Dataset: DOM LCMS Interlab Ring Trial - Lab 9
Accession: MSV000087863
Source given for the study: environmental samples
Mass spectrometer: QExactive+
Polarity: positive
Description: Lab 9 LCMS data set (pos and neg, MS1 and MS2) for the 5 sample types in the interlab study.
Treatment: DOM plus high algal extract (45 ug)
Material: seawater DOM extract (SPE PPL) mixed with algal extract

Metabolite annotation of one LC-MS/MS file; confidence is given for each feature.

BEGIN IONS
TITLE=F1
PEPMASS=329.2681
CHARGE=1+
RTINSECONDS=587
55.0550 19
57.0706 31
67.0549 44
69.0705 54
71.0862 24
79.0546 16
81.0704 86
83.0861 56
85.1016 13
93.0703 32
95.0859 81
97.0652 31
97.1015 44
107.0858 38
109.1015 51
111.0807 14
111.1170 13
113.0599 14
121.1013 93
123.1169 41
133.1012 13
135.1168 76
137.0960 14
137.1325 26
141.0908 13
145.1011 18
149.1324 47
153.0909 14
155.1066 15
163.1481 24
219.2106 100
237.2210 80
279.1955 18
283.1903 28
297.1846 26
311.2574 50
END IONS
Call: C19H37O4+; most likely C19H36O4 as [M+H]+. No structure assigned. Class: Glycerolipids.
Peaks: 237.2210: C16H29O+ (C3H8O3 lost); 219.2106: C16H27+; 163.1481: C12H19+; 155.1066: C9H15O2+; 153.0909: C9H13O2+; 149.1324: C11H17+; 145.1011: C11H13+; 141.0908: C8H13O2+; 137.1325: C10H17+; 137.0960: C9H13O+; 135.1168: C10H15+; 133.1012: C10H13+; 123.1169: C9H15+; 121.1013: C9H13+; 113.0599: C6H9O2+; 111.1170: C8H15+; 111.0807: C7H11O+; 109.1015: C8H13+; 107.0858: C8H11+; 97.1015: C7H13+; 97.0652: C6H9O+; 95.0859: C7H11+; 93.0703: C7H9+; 85.1016: C6H13+; 83.0861: C6H11+; 81.0704: C6H9+; 79.0546: C6H7+; 71.0862: C5H11+; 69.0705: C5H9+; 67.0549: C5H7+; 57.0706: C4H9+; 55.0550: C4H7+

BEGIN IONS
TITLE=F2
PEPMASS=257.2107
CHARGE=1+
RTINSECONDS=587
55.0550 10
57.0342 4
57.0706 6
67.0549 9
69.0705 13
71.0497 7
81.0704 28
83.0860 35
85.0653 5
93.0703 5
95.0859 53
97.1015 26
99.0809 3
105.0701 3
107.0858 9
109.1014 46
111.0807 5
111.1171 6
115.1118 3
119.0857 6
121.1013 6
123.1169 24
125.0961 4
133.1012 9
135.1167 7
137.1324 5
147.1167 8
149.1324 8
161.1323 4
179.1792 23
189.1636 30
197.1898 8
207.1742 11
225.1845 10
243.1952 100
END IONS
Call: C15H29O3+; most likely C15H28O3 as [M+H]+. No structure assigned.
Peaks: 243.1952: C14H27O3+ (CH2 lost); 225.1845: C14H25O2+ (CH4O lost); 207.1742: C14H23O+ (CH6O2 lost); 197.1898: C13H25O+ (C2H4O2 lost); 189.1636: C14H21+ (CH8O3 lost); 179.1792: C13H23+ (C2H6O3 lost); 137.1324: C10H17+; 135.1167: C10H15+; 133.1012: C10H13+; 123.1169: C9H15+; 121.1013: C9H13+; 119.0857: C9H11+; 111.1171: C8H15+; 111.0807: C7H11O+; 109.1014: C8H13+; 107.0858: C8H11+; 97.1015: C7H13+; 95.0859: C7H11+; 93.0703: C7H9+; 85.0653: C5H9O+; 83.0860: C6H11+; 81.0704: C6H9+; 71.0497: C4H7O+; 69.0705: C5H9+; 67.0549: C5H7+; 57.0706: C4H9+; 57.0342: C3H5O+; 55.0550: C4H7+
Chance of each structure for C15H28O3 [M+H]+: methyl 12-oxotetradecanoate, CCC(=O)CCCCCCCCCCC(=O)OC, p=0.15; other, p=0.85

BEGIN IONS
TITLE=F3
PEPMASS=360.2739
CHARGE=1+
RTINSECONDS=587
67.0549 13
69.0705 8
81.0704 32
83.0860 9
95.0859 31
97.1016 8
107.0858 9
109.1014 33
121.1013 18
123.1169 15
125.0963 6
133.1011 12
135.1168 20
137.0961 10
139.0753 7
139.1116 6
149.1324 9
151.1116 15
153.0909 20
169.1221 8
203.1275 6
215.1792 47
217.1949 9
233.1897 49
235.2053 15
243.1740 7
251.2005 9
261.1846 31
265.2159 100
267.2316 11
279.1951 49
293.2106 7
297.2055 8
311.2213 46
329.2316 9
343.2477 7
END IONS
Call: C19H38NO5+; most likely C19H34O5 as [M+NH4]+. No structure assigned.
Peaks: 343.2477: C19H35O5+ (NH3 lost); 279.1951: C17H27O3+ (C2H11NO2 lost); 267.2316: C17H31O2+ (C2H7NO3 lost); 265.2159: C17H29O2+ (C2H9NO3 lost); 261.1846: C17H25O2+ (C2H13NO3 lost); 251.2005: C16H27O2+; 243.1740: C17H23O+; 235.2053: C16H27O+; 233.1897: C16H25O+; 217.1949: C16H25+; 215.1792: C16H23+; 203.1275: C10H19O4+; 169.1221: C10H17O2+; 153.0909: C9H13O2+; 151.1116: C10H15O+; 149.1324: C11H17+; 139.1116: C9H15O+; 139.0753: C8H11O2+; 137.0961: C9H13O+; 135.1168: C10H15+; 133.1011: C10H13+; 125.0963: C8H13O+; 123.1169: C9H15+; 121.1013: C9H13+; 109.1014: C8H13+; 107.0858: C8H11+; 97.1016: C7H13+; 95.0859: C7H11+; 83.0860: C6H11+; 81.0704: C6H9+; 69.0705: C5H9+; 67.0549: C5H7+

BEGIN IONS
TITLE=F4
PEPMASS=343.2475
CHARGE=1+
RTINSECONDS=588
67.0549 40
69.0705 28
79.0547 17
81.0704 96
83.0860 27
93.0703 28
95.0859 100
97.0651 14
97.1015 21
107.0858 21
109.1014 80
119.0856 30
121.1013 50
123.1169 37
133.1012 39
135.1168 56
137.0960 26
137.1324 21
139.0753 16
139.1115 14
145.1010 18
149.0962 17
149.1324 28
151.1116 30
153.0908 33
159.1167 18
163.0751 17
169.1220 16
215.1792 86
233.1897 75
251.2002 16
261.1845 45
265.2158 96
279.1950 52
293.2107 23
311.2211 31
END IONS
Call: C19H35O5+; most likely C19H34O5 as [M+H]+. No structure assigned. Class: Fatty Acyls.
Peaks: 265.2158: C17H29O2+ (C2H6O3 lost); 261.1845: C17H25O2+ (C2H10O3 lost); 251.2002: C16H27O2+ (C3H8O3 lost); 233.1897: C16H25O+; 215.1792: C16H23+; 169.1220: C10H17O2+; 163.0751: C10H11O2+; 159.1167: C12H15+; 153.0908: C9H13O2+; 151.1116: C10H15O+; 149.1324: C11H17+; 149.0962: C10H13O+; 145.1010: C11H13+; 139.1115: C9H15O+; 139.0753: C8H11O2+; 137.1324: C10H17+; 137.0960: C9H13O+; 135.1168: C10H15+; 133.1012: C10H13+; 123.1169: C9H15+; 121.1013: C9H13+; 119.0856: C9H11+; 109.1014: C8H13+; 107.0858: C8H11+; 97.1015: C7H13+; 97.0651: C6H9O+; 95.0859: C7H11+; 93.0703: C7H9+; 83.0860: C6H11+; 81.0704: C6H9+; 79.0547: C6H7+; 69.0705: C5H9+; 67.0549: C5H7+

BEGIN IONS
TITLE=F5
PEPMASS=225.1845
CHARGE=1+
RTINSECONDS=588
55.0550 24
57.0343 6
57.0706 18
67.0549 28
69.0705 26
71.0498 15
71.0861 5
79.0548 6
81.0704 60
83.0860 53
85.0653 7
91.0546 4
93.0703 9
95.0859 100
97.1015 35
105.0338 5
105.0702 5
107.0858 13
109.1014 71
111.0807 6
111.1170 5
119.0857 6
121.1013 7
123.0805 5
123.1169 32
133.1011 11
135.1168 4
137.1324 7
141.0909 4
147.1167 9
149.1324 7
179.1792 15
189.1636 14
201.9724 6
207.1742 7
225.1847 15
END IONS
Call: Composition C14H25O2+; not identified further.
Peaks: 225.1847: precursor; 207.1742: C14H23O+ (H2O lost); 189.1636: C14H21+ (2 H2O lost); 179.1792: C13H23+ (CH2O2 lost); 149.1324: C11H17+ (C3H8O2 lost); 147.1167: C11H15+ (C3H10O2 lost); 141.0909: C8H13O2+ (C6H12 lost); 137.1324: C10H17+ (C4H8O2 lost); 135.1168: C10H15+ (C4H10O2 lost); 123.1169: C9H15+; 123.0805: C8H11O+; 121.1013: C9H13+; 119.0857: C9H11+; 111.1170: C8H15+; 111.0807: C7H11O+; 109.1014: C8H13+; 107.0858: C8H11+; 105.0702: C8H9+; 97.1015: C7H13+; 95.0859: C7H11+; 93.0703: C7H9+; 91.0546: C7H7+; 85.0653: C5H9O+; 83.0860: C6H11+; 81.0704: C6H9+; 79.0548: C6H7+; 71.0861: C5H11+; 71.0498: C4H7O+; 69.0705: C5H9+; 67.0549: C5H7+; 57.0706: C4H9+; 57.0343: C3H5O+; 55.0550: C4H7+

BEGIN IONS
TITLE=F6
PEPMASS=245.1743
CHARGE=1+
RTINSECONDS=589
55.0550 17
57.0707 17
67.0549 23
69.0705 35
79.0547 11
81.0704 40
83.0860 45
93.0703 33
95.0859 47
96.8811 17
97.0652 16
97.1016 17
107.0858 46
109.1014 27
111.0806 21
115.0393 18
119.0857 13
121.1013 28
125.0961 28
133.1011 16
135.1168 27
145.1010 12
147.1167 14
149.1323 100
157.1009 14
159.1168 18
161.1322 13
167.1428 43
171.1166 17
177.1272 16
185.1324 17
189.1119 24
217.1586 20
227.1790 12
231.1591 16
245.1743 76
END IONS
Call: Composition C13H25O4+; not identified further.
Peaks: 245.1743: precursor; 231.1591: C12H23O4+ (CH2 lost); 189.1119: C9H17O4+ (C4H8 lost); 177.1272: C12H17O+ (CH8O3 lost); 167.1428: C11H19O+ (C2H6O3 lost); 161.1322: C12H17+ (CH8O4 lost); 159.1168: C12H15+ (CH10O4 lost); 157.1009: C12H13+ (CH12O4 lost); 149.1323: C11H17+ (C2H8O4 lost); 147.1167: C11H15+ (C2H10O4 lost); 145.1010: C11H13+; 135.1168: C10H15+; 133.1011: C10H13+; 125.0961: C8H13O+; 121.1013: C9H13+; 119.0857: C9H11+; 115.0393: C5H7O3+; 111.0806: C7H11O+; 109.1014: C8H13+; 107.0858: C8H11+; 97.1016: C7H13+; 97.0652: C6H9O+; 95.0859: C7H11+; 93.0703: C7H9+; 83.0860: C6H11+; 81.0704: C6H9+; 79.0547: C6H7+; 69.0705: C5H9+; 67.0549: C5H7+; 57.0707: C4H9+; 55.0550: C4H7+

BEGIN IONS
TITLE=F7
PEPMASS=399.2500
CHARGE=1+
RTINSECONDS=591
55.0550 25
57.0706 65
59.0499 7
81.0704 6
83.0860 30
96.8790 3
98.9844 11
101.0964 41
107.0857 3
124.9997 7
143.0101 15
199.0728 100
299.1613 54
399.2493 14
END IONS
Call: Best structure, with high confidence: Tri(butoxyethyl)phosphate, CCCCOCCOP(=O)(OCCOCCCC)OCCOCCCC (C18H39O7P, [M+H]+). Class: Organic phosphoric acids and derivatives.
Peaks: 399.2493: precursor; 199.0728: C6H16O5P+; 143.0101: C2H8O5P+; 124.9997: C2H6O4P+; 101.0964: C6H13O+; 98.9844: H4O4P+; 83.0860: C6H11+; 81.0704: C6H9+; 59.0499: C3H7O+; 57.0706: C4H9+; 55.0550: C4H7+
Chance of each structure for C18H39O7P [M+H]+: Tri(butoxyethyl)phosphate, CCCCOCCOP(=O)(OCCOCCCC)OCCOCCCC, p=0.97; other, p=0.03

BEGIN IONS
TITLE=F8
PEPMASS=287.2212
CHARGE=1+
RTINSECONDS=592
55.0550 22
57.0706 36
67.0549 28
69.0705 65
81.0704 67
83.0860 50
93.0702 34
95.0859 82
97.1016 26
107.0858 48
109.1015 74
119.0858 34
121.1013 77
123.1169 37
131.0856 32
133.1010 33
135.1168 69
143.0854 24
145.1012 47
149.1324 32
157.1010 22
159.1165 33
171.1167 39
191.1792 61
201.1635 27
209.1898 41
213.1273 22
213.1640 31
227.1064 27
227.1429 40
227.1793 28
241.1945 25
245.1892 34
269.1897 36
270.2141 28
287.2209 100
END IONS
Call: C16H31O4+; most likely C16H30O4 as [M+H]+. No structure assigned.
Peaks: 287.2209: precursor; 209.1898: C14H25O+ (C2H6O3 lost); 201.1635: C15H21+ (CH10O4 lost); 191.1792: C14H23+ (C2H8O4 lost); 171.1167: C13H15+; 157.1010: C12H13+; 149.1324: C11H17+; 145.1012: C11H13+; 143.0854: C11H11+; 135.1168: C10H15+; 133.1010: C10H13+; 131.0856: C10H11+; 123.1169: C9H15+; 121.1013: C9H13+; 119.0858: C9H11+; 109.1015: C8H13+; 107.0858: C8H11+; 97.1016: C7H13+; 95.0859: C7H11+; 93.0702: C7H9+; 83.0860: C6H11+; 81.0704: C6H9+; 69.0705: C5H9+; 67.0549: C5H7+; 57.0706: C4H9+; 55.0550: C4H7+

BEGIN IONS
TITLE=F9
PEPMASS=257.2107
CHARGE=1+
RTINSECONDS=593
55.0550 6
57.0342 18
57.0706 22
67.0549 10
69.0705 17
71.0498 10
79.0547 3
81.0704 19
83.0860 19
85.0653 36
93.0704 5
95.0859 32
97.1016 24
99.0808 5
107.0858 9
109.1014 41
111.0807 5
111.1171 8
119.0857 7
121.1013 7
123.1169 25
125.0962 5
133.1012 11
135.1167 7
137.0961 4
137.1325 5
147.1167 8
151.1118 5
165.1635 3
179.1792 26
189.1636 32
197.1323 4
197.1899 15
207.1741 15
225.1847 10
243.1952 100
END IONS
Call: C15H29O3+; most likely C15H28O3 as [M+H]+. No structure assigned.
Peaks: 243.1952: C14H27O3+ (CH2 lost); 225.1847: C14H25O2+ (CH4O lost); 207.1741: C14H23O+ (CH6O2 lost); 197.1899: C13H25O+ (C2H4O2 lost); 189.1636: C14H21+ (CH8O3 lost); 179.1792: C13H23+ (C2H6O3 lost); 137.1325: C10H17+; 135.1167: C10H15+; 133.1012: C10H13+; 125.0962: C8H13O+; 123.1169: C9H15+; 121.1013: C9H13+; 119.0857: C9H11+; 111.1171: C8H15+; 111.0807: C7H11O+; 109.1014: C8H13+; 107.0858: C8H11+; 99.0808: C6H11O+; 97.1016: C7H13+; 95.0859: C7H11+; 93.0704: C7H9+; 85.0653: C5H9O+; 83.0860: C6H11+; 81.0704: C6H9+; 71.0498: C4H7O+; 69.0705: C5H9+; 67.0549: C5H7+; 57.0706: C4H9+; 57.0342: C3H5O+; 55.0550: C4H7+
Chance of each structure for C15H28O3 [M+H]+: methyl 12-oxotetradecanoate, CCC(=O)CCCCCCCCCCC(=O)OC, p=0.15; other, p=0.85

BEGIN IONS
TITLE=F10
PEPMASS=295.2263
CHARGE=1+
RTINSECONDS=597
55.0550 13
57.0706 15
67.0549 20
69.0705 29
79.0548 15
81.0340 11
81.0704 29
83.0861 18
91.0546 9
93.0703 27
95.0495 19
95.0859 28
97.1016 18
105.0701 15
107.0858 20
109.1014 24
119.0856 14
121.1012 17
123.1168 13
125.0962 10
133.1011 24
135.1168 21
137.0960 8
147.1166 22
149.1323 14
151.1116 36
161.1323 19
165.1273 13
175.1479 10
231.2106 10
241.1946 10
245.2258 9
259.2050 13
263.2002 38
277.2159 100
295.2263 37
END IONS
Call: Composition C18H31O3+; not identified further.
Peaks: 295.2263: precursor; 277.2159: C18H29O2+ (H2O lost); 263.2002: C17H27O2+ (CH4O lost); 241.1946: C18H25+ (3 H2O lost); 231.2106: C17H27+ (CH2O2 + H2O lost); 175.1479: C13H19+; 165.1273: C11H17O+; 161.1323: C12H17+; 151.1116: C10H15O+; 149.1323: C11H17+; 147.1166: C11H15+; 137.0960: C9H13O+; 135.1168: C10H15+; 133.1011: C10H13+; 125.0962: C8H13O+; 123.1168: C9H15+; 121.1012: C9H13+; 119.0856: C9H11+; 109.1014: C8H13+; 107.0858: C8H11+; 105.0701: C8H9+; 97.1016: C7H13+; 95.0859: C7H11+; 95.0495: C6H7O+; 93.0703: C7H9+; 91.0546: C7H7+; 83.0861: C6H11+; 81.0704: C6H9+; 81.0340: C5H5O+; 79.0548: C6H7+; 69.0705: C5H9+; 67.0549: C5H7+; 57.0706: C4H9+; 55.0550: C4H7+

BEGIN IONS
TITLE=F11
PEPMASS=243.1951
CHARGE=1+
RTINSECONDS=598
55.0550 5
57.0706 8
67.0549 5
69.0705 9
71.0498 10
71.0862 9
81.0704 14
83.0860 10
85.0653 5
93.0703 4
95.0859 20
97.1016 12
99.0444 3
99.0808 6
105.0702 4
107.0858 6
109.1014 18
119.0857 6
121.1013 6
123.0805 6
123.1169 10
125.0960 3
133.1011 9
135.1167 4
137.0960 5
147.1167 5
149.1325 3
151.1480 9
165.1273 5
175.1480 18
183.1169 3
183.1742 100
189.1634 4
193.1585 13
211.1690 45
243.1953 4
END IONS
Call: C14H27O3+; most likely C14H26O3 as [M+H]+. No structure assigned.
Peaks: 243.1953: precursor; 211.1690: C13H23O2+ (CH4O lost); 193.1585: C13H21O+ (CH6O2 lost); 183.1742: C12H23O+ (C2H4O2 lost); 175.1480: C13H19+ (CH8O3 lost); 165.1273: C11H17O+ (C3H10O2 lost); 151.1480: C11H19+ (C3H8O3 lost); 147.1167: C11H15+ (C3H12O3 lost); 133.1011: C10H13+; 123.1169: C9H15+; 123.0805: C8H11O+; 121.1013: C9H13+; 119.0857: C9H11+; 109.1014: C8H13+; 107.0858: C8H11+; 99.0808: C6H11O+; 97.1016: C7H13+; 95.0859: C7H11+; 85.0653: C5H9O+; 83.0860: C6H11+; 81.0704: C6H9+; 71.0862: C5H11+; 71.0498: C4H7O+; 69.0705: C5H9+; 67.0549: C5H7+; 57.0706: C4H9+; 55.0550: C4H7+

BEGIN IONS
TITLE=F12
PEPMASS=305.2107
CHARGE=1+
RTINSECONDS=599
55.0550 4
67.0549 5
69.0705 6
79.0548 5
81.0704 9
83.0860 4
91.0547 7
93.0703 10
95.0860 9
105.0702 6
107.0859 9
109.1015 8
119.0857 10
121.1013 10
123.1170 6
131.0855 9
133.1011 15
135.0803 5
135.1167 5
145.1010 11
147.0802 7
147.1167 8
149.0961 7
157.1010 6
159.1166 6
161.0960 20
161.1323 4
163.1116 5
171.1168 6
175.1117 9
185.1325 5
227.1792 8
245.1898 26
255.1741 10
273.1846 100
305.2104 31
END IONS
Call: Composition C19H29O3+; not identified further.
Peaks: 305.2104: precursor; 273.1846: C18H25O2+ (CH4O lost); 255.1741: C18H23O+ (CH6O2 lost); 245.1898: C17H25O+ (C2H4O2 lost); 227.1792: C17H23+ (C2H6O3 lost); 185.1325: C14H17+; 175.1117: C12H15O+; 171.1168: C13H15+; 163.1116: C11H15O+; 161.1323: C12H17+; 161.0960: C11H13O+; 159.1166: C12H15+; 157.1010: C12H13+; 149.0961: C10H13O+; 147.1167: C11H15+; 147.0802: C10H11O+; 145.1010: C11H13+; 135.1167: C10H15+; 135.0803: C9H11O+; 133.1011: C10H13+; 131.0855: C10H11+; 123.1170: C9H15+; 121.1013: C9H13+; 119.0857: C9H11+; 109.1015: C8H13+; 107.0859: C8H11+; 105.0702: C8H9+; 95.0860: C7H11+; 93.0703: C7H9+; 91.0547: C7H7+; 83.0860: C6H11+; 81.0704: C6H9+; 79.0548: C6H7+; 69.0705: C5H9+; 67.0549: C5H7+; 55.0550: C4H7+
Chance of each structure for C19H28O3 [M+H]+: CCC=CC=C1C(=O)C=CC1CCCCCCCC(=O)OC, p=0.21; other, p=0.79

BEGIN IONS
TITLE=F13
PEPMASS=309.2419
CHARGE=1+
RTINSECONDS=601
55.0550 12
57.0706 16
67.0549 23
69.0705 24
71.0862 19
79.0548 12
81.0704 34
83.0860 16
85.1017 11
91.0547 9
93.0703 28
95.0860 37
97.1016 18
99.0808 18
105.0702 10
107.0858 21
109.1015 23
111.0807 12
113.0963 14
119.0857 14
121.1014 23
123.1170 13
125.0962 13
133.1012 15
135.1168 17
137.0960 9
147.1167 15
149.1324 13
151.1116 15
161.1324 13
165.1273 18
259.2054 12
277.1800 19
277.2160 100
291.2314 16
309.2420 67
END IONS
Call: Composition C19H33O3+; not identified further. Class: Fatty Acyls.
Peaks: 309.2420: precursor; 277.2160: C18H29O2+ (CH4O lost); 259.2054: C18H27O+ (CH6O2 lost); 165.1273: C11H17O+; 161.1324: C12H17+; 151.1116: C10H15O+; 149.1324: C11H17+; 147.1167: C11H15+; 137.0960: C9H13O+; 135.1168: C10H15+; 133.1012: C10H13+; 125.0962: C8H13O+; 123.1170: C9H15+; 121.1014: C9H13+; 119.0857: C9H11+; 113.0963: C7H13O+; 111.0807: C7H11O+; 109.1015: C8H13+; 107.0858: C8H11+; 105.0702: C8H9+; 99.0808: C6H11O+; 97.1016: C7H13+; 95.0860: C7H11+; 93.0703: C7H9+; 91.0547: C7H7+; 85.1017: C6H13+; 83.0860: C6H11+; 81.0704: C6H9+; 79.0548: C6H7+; 71.0862: C5H11+; 69.0705: C5H9+; 67.0549: C5H7+; 57.0706: C4H9+; 55.0550: C4H7+

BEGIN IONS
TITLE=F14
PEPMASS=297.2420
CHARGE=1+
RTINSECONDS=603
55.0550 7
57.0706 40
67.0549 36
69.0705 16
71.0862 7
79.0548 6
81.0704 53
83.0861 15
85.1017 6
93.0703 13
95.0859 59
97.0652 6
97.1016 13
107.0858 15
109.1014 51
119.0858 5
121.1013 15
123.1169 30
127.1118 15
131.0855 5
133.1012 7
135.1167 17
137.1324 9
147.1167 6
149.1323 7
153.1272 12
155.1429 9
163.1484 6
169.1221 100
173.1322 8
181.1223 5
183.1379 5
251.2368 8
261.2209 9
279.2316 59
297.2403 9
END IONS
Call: Composition C18H33O3+; not identified further.
Peaks: 297.2403: precursor; 279.2316: C18H31O2+ (H2O lost); 261.2209: C18H29O+ (2 H2O lost); 251.2368: C17H31O+ (CH2O2 lost); 183.1379: C11H19O2+; 181.1223: C11H17O2+; 169.1221: C10H17O2+; 163.1484: C12H19+; 155.1429: C10H19O+; 153.1272: C10H17O+; 149.1323: C11H17+; 147.1167: C11H15+; 137.1324: C10H17+; 135.1167: C10H15+; 133.1012: C10H13+; 131.0855: C10H11+; 127.1118: C8H15O+; 123.1169: C9H15+; 121.1013: C9H13+; 119.0858: C9H11+; 109.1014: C8H13+; 107.0858: C8H11+; 97.1016: C7H13+; 97.0652: C6H9O+; 95.0859: C7H11+; 93.0703: C7H9+; 85.1017: C6H13+; 83.0861: C6H11+; 81.0704: C6H9+; 79.0548: C6H7+; 71.0862: C5H11+; 69.0705: C5H9+; 67.0549: C5H7+; 57.0706: C4H9+; 55.0550: C4H7+

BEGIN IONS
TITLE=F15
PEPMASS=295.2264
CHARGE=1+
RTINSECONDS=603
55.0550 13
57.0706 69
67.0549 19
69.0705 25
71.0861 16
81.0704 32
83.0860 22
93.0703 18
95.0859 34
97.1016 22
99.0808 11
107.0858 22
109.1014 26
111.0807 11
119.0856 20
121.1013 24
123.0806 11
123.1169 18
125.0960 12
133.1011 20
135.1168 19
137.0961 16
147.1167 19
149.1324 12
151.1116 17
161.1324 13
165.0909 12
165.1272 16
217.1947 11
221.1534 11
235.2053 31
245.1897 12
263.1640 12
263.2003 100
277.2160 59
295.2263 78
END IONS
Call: Composition C18H31O3+; not identified further.
Peaks: 295.2263: precursor; 277.2160: C18H29O2+ (H2O lost); 263.2003: C17H27O2+ (CH4O lost); 245.1897: C17H25O+ (CH6O2 lost); 235.2053: C16H27O+ (C2H4O2 lost); 221.1534: C14H21O2+ (C4H10O lost); 217.1947: C16H25+ (C2H6O3 lost); 165.1272: C11H17O+; 165.0909: C10H13O2+; 161.1324: C12H17+; 151.1116: C10H15O+; 149.1324: C11H17+; 147.1167: C11H15+; 137.0961: C9H13O+; 135.1168: C10H15+; 133.1011: C10H13+; 125.0960: C8H13O+; 123.1169: C9H15+; 123.0806: C8H11O+; 121.1013: C9H13+; 119.0856: C9H11+; 111.0807: C7H11O+; 109.1014: C8H13+; 107.0858: C8H11+; 99.0808: C6H11O+; 97.1016: C7H13+; 95.0859: C7H11+; 93.0703: C7H9+; 83.0860: C6H11+; 81.0704: C6H9+; 71.0861: C5H11+; 69.0705: C5H9+; 67.0549: C5H7+; 57.0706: C4H9+; 55.0550: C4H7+

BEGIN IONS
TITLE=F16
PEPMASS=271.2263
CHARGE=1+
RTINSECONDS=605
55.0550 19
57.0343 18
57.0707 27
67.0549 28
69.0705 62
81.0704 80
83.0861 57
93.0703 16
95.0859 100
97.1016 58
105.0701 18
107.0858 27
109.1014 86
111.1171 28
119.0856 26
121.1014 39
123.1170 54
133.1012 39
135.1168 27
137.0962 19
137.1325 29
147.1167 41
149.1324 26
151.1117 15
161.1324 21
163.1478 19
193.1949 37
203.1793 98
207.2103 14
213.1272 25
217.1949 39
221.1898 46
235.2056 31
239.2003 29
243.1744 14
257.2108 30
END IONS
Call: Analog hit: Nephromopsic acid | CCCCCCCCCCCCCC1OC(=O)C(C)C1C(=O)O | [M+CH3OH+H]+ | delta -88.0524 | -C4H8O2. Ion C16H31O3+, neutral C15H26O2. The scaffold is a hypothesis.
Peaks: 235.2056: C16H27O+ (2 H2O lost); 221.1898: C15H25O+ (CH6O2 lost); 217.1949: C16H25+ (3 H2O lost); 207.2103: C15H27+ (CH2O2 + H2O lost); 203.1793: C15H23+ (CH8O3 lost); 193.1949: C14H25+ (C2H6O3 lost); 149.1324: C11H17+; 147.1167: C11H15+; 137.1325: C10H17+; 137.0962: C9H13O+; 135.1168: C10H15+; 133.1012: C10H13+; 123.1170: C9H15+; 121.1014: C9H13+; 119.0856: C9H11+; 111.1171: C8H15+; 109.1014: C8H13+; 107.0858: C8H11+; 105.0701: C8H9+; 97.1016: C7H13+; 95.0859: C7H11+; 93.0703: C7H9+; 83.0861: C6H11+; 81.0704: C6H9+; 69.0705: C5H9+; 67.0549: C5H7+; 57.0707: C4H9+; 55.0550: C4H7+

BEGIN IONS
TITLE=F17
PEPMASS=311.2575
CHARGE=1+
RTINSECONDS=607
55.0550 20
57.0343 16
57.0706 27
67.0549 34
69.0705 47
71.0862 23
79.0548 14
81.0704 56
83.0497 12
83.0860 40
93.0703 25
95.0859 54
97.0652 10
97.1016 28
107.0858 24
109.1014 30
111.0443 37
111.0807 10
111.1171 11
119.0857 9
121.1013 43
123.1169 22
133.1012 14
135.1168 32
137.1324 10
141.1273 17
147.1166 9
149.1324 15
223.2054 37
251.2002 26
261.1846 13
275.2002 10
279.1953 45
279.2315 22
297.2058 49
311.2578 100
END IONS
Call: Composition C19H35O3+; not identified further.
Peaks: 311.2578: precursor; 279.2315: C18H31O2+ (CH4O lost); 251.2002: C16H27O2+ (C3H8O lost); 223.2054: C15H27O+ (C4H8O2 lost); 149.1324: C11H17+; 147.1166: C11H15+; 141.1273: C9H17O+; 137.1324: C10H17+; 135.1168: C10H15+; 133.1012: C10H13+; 123.1169: C9H15+; 121.1013: C9H13+; 119.0857: C9H11+; 111.1171: C8H15+; 111.0807: C7H11O+; 111.0443: C6H7O2+; 109.1014: C8H13+; 107.0858: C8H11+; 97.1016: C7H13+; 97.0652: C6H9O+; 95.0859: C7H11+; 93.0703: C7H9+; 83.0860: C6H11+; 83.0497: C5H7O+; 81.0704: C6H9+; 79.0548: C6H7+; 71.0862: C5H11+; 69.0705: C5H9+; 67.0549: C5H7+; 57.0706: C4H9+; 57.0343: C3H5O+; 55.0550: C4H7+

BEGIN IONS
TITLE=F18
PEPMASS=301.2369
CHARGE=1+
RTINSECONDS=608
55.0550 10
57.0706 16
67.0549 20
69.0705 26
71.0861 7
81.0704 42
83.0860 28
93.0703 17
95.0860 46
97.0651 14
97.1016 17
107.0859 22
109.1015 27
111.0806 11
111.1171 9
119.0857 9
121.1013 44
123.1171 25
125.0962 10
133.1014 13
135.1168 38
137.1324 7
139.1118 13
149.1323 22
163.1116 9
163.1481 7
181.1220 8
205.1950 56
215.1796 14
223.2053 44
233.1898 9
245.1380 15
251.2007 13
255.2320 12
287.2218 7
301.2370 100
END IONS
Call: C17H33O4+; most likely C17H32O4 as [M+H]+. No structure assigned.
Peaks: 301.2370: precursor; 287.2218: C16H31O4+ (CH2 lost); 255.2320: C16H31O2+ (CH2O2 lost); 251.2007: C16H27O2+ (CH6O2 lost); 233.1898: C16H25O+ (CH8O3 lost); 223.2053: C15H27O+ (C2H6O3 lost); 215.1796: C16H23+ (CH10O4 lost); 205.1950: C15H25+ (C2H8O4 lost); 163.1481: C12H19+; 163.1116: C11H15O+; 149.1323: C11H17+; 139.1118: C9H15O+; 137.1324: C10H17+; 135.1168: C10H15+; 133.1014: C10H13+; 125.0962: C8H13O+; 123.1171: C9H15+; 121.1013: C9H13+; 119.0857: C9H11+; 111.1171: C8H15+; 111.0806: C7H11O+; 109.1015: C8H13+; 107.0859: C8H11+; 97.1016: C7H13+; 97.0651: C6H9O+; 95.0860: C7H11+; 93.0703: C7H9+; 83.0860: C6H11+; 81.0704: C6H9+; 71.0861: C5H11+; 69.0705: C5H9+; 67.0549: C5H7+; 57.0706: C4H9+; 55.0550: C4H7+
